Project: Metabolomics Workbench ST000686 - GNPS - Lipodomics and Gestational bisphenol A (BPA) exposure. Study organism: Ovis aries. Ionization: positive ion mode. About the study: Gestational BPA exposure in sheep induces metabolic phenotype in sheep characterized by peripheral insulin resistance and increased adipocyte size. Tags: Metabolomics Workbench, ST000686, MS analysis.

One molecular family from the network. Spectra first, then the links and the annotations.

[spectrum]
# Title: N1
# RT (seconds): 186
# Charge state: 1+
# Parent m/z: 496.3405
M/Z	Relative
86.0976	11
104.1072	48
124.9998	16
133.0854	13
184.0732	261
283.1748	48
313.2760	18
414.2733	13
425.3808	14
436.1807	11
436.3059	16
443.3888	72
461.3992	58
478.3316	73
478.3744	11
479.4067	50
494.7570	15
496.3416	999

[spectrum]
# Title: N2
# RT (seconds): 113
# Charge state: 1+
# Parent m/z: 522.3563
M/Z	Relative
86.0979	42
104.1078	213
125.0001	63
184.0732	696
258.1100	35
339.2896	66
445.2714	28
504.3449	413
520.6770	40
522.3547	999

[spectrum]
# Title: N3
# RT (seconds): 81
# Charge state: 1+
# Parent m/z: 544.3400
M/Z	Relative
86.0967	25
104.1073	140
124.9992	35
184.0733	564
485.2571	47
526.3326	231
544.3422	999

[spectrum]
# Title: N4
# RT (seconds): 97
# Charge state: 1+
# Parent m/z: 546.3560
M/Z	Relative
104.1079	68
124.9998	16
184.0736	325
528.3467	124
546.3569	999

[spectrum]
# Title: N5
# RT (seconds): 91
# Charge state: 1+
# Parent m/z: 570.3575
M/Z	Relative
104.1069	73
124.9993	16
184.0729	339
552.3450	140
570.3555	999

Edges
N5 = N4 +C2 (24.0015)
N4 = N2 +C2 (23.9997)
N4 = N3 +H2 (2.0160)
N4 = N1 +C4H2 (50.0155)

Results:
N5: [M+H]+ of LPC 22:5, C30H52NO7P (rule-based lipid annotation). Double-bond position and branching are not determined.
N4: LPC 20:3, C28H52NO7P, [M+H]+; lysophosphatidylcholine by its class-specific fragments. Double-bond position and branching are not determined.
N2: Fragment formulas: 504.3449 C26H51NO6P+, 184.0732 C5H15NO4P+. Level 3: LPC 18:1 | C26H52NO7P | [M+H]+. The chain is known only by its carbons and double bonds.
N3: lysophosphatidylcholine; LPC 20:4; C28H50NO7P; [M+H]+. The chain is known only by its carbons and double bonds.
N1: Lipid: LPC 16:0 (C24H50NO7P, [M+H]+).
